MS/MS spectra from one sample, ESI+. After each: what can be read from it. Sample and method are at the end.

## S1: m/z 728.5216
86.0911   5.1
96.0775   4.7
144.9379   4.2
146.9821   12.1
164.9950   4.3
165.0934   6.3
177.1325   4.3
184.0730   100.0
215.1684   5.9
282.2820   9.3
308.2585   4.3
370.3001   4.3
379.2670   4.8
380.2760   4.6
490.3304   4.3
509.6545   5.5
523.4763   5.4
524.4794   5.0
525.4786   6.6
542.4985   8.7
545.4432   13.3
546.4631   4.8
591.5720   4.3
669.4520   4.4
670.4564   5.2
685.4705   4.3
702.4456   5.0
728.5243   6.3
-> [M+H]+ of PC 32:3, C40H74NO8P. Confidence 0.91. RT 440 s.
Assigned peaks: 728.5243: C40H75NO8P+ (precursor); 591.5720: C39H75O3+; 546.4631: C31H65NO4P+; 545.4432: C34H59NO4+•; 308.2585: C19H34NO2+; 184.0730: C5H15NO4P+; 164.9950: C4H6O5P+

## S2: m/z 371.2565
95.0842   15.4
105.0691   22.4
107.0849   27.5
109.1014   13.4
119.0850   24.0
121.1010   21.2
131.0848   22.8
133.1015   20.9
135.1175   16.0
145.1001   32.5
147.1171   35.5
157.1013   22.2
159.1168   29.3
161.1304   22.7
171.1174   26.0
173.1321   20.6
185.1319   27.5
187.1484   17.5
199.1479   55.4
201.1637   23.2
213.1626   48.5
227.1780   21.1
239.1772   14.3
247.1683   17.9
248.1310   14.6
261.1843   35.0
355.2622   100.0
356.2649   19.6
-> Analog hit: Cygnocholic acid | CC(CCC(=O)O)C1CC(O)C2C3C(O)CC4CC(O)CCC4(C)C3CCC12C | [M+H-2H2O]+ | delta -2.0157 | -H2. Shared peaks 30, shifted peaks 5. Ion formula C24H35O3+. Treat the relationship as a lead only. RT 141 s.
Assigned peaks: 261.1843: C17H25O2+; 247.1683: C16H23O2+; 213.1626: C16H21+; 201.1637: C15H21+; 199.1479: C15H19+; 187.1484: C14H19+; 185.1319: C14H17+; 173.1321: C13H17+; 171.1174: C13H15+; 159.1168: C12H15+; 157.1013: C12H13+; 147.1171: C11H15+; 145.1001: C11H13+; 135.1175: C10H15+; 133.1015: C10H13+; 131.0848: C10H11+; 121.1010: C9H13+; 119.0850: C9H11+; 109.1014: C8H13+; 107.0849: C8H11+; 105.0691: C8H9+

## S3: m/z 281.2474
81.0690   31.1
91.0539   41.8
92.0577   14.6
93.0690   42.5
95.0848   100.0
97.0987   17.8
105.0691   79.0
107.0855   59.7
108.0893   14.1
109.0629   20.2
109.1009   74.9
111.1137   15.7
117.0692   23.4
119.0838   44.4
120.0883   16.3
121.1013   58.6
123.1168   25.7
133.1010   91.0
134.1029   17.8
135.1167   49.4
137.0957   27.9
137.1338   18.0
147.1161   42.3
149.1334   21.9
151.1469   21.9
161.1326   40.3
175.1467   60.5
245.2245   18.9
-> Ion formula C18H33O2+; adduct and structure open. Class: Fatty Acyls. Confidence 1.00. RT 242 s.
Assigned peaks: 151.1469: C11H19+; 147.1161: C11H15+; 137.0957: C9H13O+; 135.1167: C10H15+; 133.1010: C10H13+; 123.1168: C9H15+; 121.1013: C9H13+; 117.0692: C9H9+; 109.1009: C8H13+; 107.0855: C8H11+; 105.0691: C8H9+; 95.0848: C7H11+; 93.0690: C7H9+; 91.0539: C7H7+; 81.0690: C6H9+

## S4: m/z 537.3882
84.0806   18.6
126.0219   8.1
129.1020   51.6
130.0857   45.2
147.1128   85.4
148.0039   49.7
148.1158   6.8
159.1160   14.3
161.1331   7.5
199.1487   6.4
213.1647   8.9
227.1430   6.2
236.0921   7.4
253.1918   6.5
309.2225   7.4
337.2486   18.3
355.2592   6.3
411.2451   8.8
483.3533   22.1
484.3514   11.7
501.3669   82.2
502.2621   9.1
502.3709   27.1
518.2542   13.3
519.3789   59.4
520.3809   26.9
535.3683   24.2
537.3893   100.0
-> Likely formula C30H52N2O6 ([M+H]+, ion C30H53N2O6+). Confidence 0.95. RT 130 s.
Assigned peaks: 537.3893: C30H53N2O6+ (precursor); 519.3789: C30H51N2O5+ (H2O lost); 501.3669: C30H49N2O4+ (2 H2O lost); 484.3514: C26H48N2O6+•; 483.3533: C27H49NO6+•; 355.2592: C19H35N2O4+; 337.2486: C19H33N2O3+; 236.0921: C12H14NO4+; 227.1430: C16H19O+; 199.1487: C15H19+; 161.1331: C12H17+; 159.1160: C12H15+; 147.1128: C6H15N2O2+; 130.0857: C6H12NO2+; 129.1020: C6H13N2O+; 84.0806: C5H10N+

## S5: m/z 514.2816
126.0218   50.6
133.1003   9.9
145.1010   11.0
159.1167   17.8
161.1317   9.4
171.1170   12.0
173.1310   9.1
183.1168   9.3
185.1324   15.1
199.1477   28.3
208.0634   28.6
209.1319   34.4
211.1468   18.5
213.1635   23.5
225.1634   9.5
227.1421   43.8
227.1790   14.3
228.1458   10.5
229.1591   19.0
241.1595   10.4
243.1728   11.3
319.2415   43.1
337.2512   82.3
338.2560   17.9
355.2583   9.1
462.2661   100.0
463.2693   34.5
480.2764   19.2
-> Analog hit: Taurocholic acid | CC(CCC(=O)NCCS(=O)(=O)O)C1CCC2C3C(O)CC4CC(O)CCC4(C)C3CC(O)C12C | [M+H-H2O]+ | delta +15.9949 | +O. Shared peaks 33, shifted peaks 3. That gives C26H44NO7S+. Reads as an extra oxygen (hydroxylated or oxidized form). The formula is firmer than the structure. RT 133 s.
Assigned peaks: 337.2512: C24H33O+; 319.2415: C24H31+; 229.1591: C16H21O+; 227.1790: C17H23+; 227.1421: C16H19O+; 225.1634: C17H21+; 213.1635: C16H21+; 211.1468: C16H19+; 209.1319: C16H17+; 208.0634: C7H14NO4S+; 199.1477: C15H19+; 185.1324: C14H17+; 183.1168: C14H15+; 171.1170: C13H15+; 161.1317: C12H17+; 159.1167: C12H15+; 145.1010: C11H13+; 133.1003: C10H13+; 126.0218: C2H8NO3S+

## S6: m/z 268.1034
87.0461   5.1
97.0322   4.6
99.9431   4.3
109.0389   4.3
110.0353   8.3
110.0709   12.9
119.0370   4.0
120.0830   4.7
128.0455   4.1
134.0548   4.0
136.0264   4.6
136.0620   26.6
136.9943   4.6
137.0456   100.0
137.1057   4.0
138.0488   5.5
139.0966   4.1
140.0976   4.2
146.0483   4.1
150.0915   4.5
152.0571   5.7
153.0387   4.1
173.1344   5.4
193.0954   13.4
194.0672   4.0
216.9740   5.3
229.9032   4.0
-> Likely formula C10H13N5O4 ([M+H]+, ion C10H14N5O4+). Confidence 0.79. RT 35 s.
Assigned peaks: 194.0672: C7H8N5O2+ (C3H6O2 lost); 193.0954: C8H11N5O+•; 152.0571: C5H6N5O+; 139.0966: C6H11N4+; 137.0456: C5H5N4O+; 136.0620: C5H6N5+; 128.0455: C4H6N3O2+; 110.0709: C5H8N3+; 110.0353: C4H4N3O+; 109.0389: C5H5N2O+

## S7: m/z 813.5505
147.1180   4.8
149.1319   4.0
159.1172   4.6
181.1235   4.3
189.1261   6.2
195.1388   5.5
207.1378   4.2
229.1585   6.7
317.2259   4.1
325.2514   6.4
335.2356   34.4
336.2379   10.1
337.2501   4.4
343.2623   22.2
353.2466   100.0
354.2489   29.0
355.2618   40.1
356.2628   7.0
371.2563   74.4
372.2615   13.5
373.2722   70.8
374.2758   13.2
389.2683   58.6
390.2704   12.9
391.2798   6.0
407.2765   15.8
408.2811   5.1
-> Best ion formula, uncertain: C48H77O10+. Class: Steroids and steroid derivatives. Confidence 0.77. RT 155 s.
Assigned peaks: 389.2683: C24H37O4+; 373.2722: C24H37O3+; 371.2563: C24H35O3+; 355.2618: C24H35O2+; 353.2466: C24H33O2+; 343.2623: C23H35O2+; 335.2356: C24H31O+; 325.2514: C23H33O+; 317.2259: C24H29+; 229.1585: C16H21O+; 207.1378: C13H19O2+; 189.1261: C13H17O+; 159.1172: C12H15+; 149.1319: C11H17+

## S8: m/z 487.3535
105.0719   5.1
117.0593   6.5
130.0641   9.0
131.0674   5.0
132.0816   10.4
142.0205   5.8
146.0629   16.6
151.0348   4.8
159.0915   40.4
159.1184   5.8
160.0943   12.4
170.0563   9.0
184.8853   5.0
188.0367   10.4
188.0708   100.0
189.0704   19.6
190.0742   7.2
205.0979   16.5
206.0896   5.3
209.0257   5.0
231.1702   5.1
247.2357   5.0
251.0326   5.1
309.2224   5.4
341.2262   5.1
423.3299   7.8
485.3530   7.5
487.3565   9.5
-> Likely formula C29H46N2O4 ([M+H]+, ion C29H47N2O4+). Confidence 0.93. RT 265 s.
Chance of each structure for C29H46N2O4 [M+H]+: CCCCCCC(O)CCCCCCCCCCC(=O)NC(Cc1c[nH]c2ccccc12)C(=O)O (in silico): 0.09; CCCCCCCCCC(O)CCCCCCCC(=O)NC(Cc1c[nH]c2ccccc12)C(=O)O (in silico): 0.06; CCCCCCCC(O)CCCCCCCCCC(=O)NC(Cc1c[nH]c2ccccc12)C(=O)O (in silico): 0.05; other: 0.80
Assigned peaks: 487.3565: C29H47N2O4+ (precursor); 341.2262: C26H29+; 231.1702: C11H23N2O3+; 189.0704: C15H9+; 188.0708: C11H10NO2+; 159.0915: C10H11N2+; 132.0816: C9H10N+; 130.0641: C9H8N+

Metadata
Species: Mus musculus
MS platform: impact
Material: feces
Genotype: ApoE knockout
Study: ApoE-Knockout Mice Hypoxia Antibiotics
Tags: Fecal, Mouse, Hypoxia
